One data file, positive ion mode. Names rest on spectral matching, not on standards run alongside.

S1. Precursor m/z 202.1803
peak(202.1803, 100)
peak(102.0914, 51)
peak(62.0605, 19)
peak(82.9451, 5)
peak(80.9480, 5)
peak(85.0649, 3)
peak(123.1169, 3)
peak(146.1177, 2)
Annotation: Main product ions: 102.0914 C5H12NO+, 62.0605 C2H8NO+. [M+H]+, C11H23NO2, CC1(C)CC(O)CC(C)(C)N1CCO, 4-Hydroxy-1-(2-hydroxyethyl)-2,2,6,6-tetramethylpiperidine [level 2]. Elutes at 0.3 min.

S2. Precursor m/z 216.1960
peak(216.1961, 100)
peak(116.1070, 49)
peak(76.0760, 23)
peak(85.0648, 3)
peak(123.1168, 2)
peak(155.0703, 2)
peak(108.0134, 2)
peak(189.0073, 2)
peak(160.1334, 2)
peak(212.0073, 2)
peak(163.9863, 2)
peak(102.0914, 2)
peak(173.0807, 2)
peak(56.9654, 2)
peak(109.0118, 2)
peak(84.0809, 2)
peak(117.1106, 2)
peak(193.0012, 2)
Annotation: Fragment formulas: 123.1168 C9H15+, 116.1070 C6H14NO+, 85.0648 C5H9O+, 76.0760 C3H10NO+. C12H26NO2+; most likely C12H25NO2 as [M+H]+. No structure assigned. (p = 0.96). Elutes at 0.4 min.
Structure candidates for C12H25NO2 [M+H]+, most likely first: 0.30 1-(2-hydroxypropyl)-2,2,6,6-tetramethylpiperidin-4-ol, CC(O)CN1C(C)(C)CC(O)CC1(C)C; 0.08 1-(3-hydroxypropyl)-2,2,6,6-tetramethylpiperidin-4-ol, CC1(C)CC(O)CC(C)(C)N1CCCO (in silico); 0.04 1-(2-methoxyethyl)-2,2,6,6-tetramethylpiperidin-4-ol, COCCN1C(C)(C)CC(O)CC1(C)C; 0.58 none of these

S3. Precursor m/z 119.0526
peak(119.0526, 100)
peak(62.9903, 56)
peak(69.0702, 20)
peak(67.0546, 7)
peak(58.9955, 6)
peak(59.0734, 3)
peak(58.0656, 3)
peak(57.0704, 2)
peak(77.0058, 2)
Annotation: Fragments: 69.0702 C5H9+, 67.0546 C5H7+, 62.9903 CH3OS+, 58.9955 C2H3S+. C5H11OS+; most likely C5H10OS as [M+H]+. No structure assigned. (p = 0.96). Elutes at 0.5 min.
Structure candidates for C5H10OS [M+H]+, most likely first: 0.41 3-methyl-1-sulfinylbutane, CC(C)CC=S=O; 0.06 1-sulfinylpentane, CCCCC=[S+][O-] (in silico); 0.05 2-methyl-1-sulfinylbutane, CCC(C)C=S=O; 0.48 none of these

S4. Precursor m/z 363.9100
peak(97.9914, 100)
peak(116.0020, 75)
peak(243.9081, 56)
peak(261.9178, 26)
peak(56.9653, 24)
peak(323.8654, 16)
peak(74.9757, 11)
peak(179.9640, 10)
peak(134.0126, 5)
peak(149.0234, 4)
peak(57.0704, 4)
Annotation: No annotation. Elutes at 0.5 min.

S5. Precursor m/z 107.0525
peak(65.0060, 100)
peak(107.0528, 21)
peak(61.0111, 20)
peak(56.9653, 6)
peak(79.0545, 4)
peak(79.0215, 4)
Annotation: Fragment formulas: 79.0215 C2H7OS+, 65.0060 CH5OS+, 61.0111 C2H5S+. C4H11OS+; most likely C4H10OS as [M+H]+. No structure assigned. (p = 0.98). Elutes at 0.5 min.

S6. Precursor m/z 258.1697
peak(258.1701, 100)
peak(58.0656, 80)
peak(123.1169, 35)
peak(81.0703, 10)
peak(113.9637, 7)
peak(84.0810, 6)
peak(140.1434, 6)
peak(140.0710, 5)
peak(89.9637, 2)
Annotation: Assigned ions: 123.1169 C9H15+, 81.0703 C6H9+, 58.0656 C3H8N+. C13H24NO4+; most likely C13H23NO4 as [M+H]+. No structure assigned. (p = 0.98). Elutes at 0.6 min.
Structure candidates for C13H23NO4 [M+H]+, most likely first: 0.39 4-oxo-4-(2,2,6,6-tetramethylpiperidin-4-yl)oxybutanoic acid, CC1(C)CC(OC(=O)CCC(=O)O)CC(C)(C)N1; 0.07 COC(=O)CC(=O)OC1CC(C)(C)NC(C)(C)C1; 0.54 none of these

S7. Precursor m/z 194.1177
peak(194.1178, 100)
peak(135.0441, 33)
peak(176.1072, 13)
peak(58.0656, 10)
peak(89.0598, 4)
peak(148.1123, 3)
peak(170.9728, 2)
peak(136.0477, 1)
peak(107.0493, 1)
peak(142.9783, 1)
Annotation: Main product ions: 176.1072 C11H14NO+, 135.0441 C8H7O2+. C11H16NO2+; most likely C11H16NO2 as [M]+. No structure assigned. (p = 0.84). Elutes at 0.7 min.
Structure candidates for C11H16NO2 [M]+, most likely first: 0.57 (4-carboxyphenyl)methyl-trimethylazanium, C[N+](C)(C)Cc1ccc(C(=O)O)cc1; 0.06 (3-carboxyphenyl)methyl-trimethylazanium, C[N+](C)(C)Cc1cccc(C(=O)O)c1; 0.37 none of these

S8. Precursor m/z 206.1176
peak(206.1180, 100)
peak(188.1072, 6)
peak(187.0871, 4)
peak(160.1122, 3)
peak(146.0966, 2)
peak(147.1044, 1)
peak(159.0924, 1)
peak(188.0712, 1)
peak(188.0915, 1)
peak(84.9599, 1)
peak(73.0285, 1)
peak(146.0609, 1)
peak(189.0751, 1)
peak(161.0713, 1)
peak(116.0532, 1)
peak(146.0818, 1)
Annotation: Fragment formulas: 188.1072 C12H14NO+, 160.1122 C11H14N+, 146.0966 C10H12N+, 73.0285 C3H5O2+. The ion is C12H16NO2+. (p = 0.96). Elutes at 0.9 min.

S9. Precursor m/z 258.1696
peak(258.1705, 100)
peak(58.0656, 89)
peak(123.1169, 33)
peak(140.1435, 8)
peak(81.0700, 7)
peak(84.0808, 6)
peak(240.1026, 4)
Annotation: Fragments: 140.1435 C9H18N+, 123.1169 C9H15+, 84.0808 C5H10N+, 81.0700 C6H9+, 58.0656 C3H8N+. C13H24NO4+; most likely C13H23NO4 as [M+H]+. No structure assigned. (p = 0.99). Elutes at 0.9 min.
Structure candidates for C13H23NO4 [M+H]+, most likely first: 0.39 4-oxo-4-(2,2,6,6-tetramethylpiperidin-4-yl)oxybutanoic acid, CC1(C)CC(OC(=O)CCC(=O)O)CC(C)(C)N1; 0.07 COC(=O)CC(=O)OC1CC(C)(C)NC(C)(C)C1; 0.54 none of these

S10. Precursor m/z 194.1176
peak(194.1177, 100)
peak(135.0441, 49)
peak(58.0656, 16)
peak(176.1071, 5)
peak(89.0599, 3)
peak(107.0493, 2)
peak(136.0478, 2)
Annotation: Main product ions: 176.1071 C11H14NO+, 135.0441 C8H7O2+, 107.0493 C7H7O+, 58.0656 C3H8N+. C11H16NO2+; most likely C11H16NO2 as [M]+. No structure assigned. (p = 0.87). Elutes at 1.0 min.
Structure candidates for C11H16NO2 [M]+, most likely first: 0.57 (4-carboxyphenyl)methyl-trimethylazanium, C[N+](C)(C)Cc1ccc(C(=O)O)cc1; 0.06 (3-carboxyphenyl)methyl-trimethylazanium, C[N+](C)(C)Cc1cccc(C(=O)O)c1; 0.37 none of these

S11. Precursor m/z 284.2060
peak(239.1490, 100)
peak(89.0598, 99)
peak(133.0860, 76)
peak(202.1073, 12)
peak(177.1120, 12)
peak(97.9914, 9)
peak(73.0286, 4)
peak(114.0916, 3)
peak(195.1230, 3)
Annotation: Fragment formulas: 239.1490 C10H23O6+, 89.0598 C4H9O2+. C12H30NO6+; most likely C12H26O6 as [M+NH4]+. No structure assigned. Class: Organooxygen compounds. (p = 0.92). Elutes at 1.0 min.
Structure candidates for C12H26O6 [M+NH4]+, most likely first: 0.54 3,6,9,12,15-Pentaoxaheptadecan-1-ol, CCOCCOCCOCCOCCOCCO; 0.46 none of these

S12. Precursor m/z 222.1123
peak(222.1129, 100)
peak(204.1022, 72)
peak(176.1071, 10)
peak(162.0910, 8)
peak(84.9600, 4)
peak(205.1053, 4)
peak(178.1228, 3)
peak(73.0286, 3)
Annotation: Main product ions: 204.1022 C12H14NO2+, 176.1071 C11H14NO+. C12H16NO3+; most likely C12H15NO3 as [M+H]+. No structure assigned. (p = 0.87). Elutes at 1.0 min.

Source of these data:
Source given for the study: environmental samples
Mass spectrometer: Q Exactive
Preparation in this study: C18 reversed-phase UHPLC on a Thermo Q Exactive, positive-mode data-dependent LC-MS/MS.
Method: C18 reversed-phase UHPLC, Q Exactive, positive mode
Study: EMP 500 Metabolomics
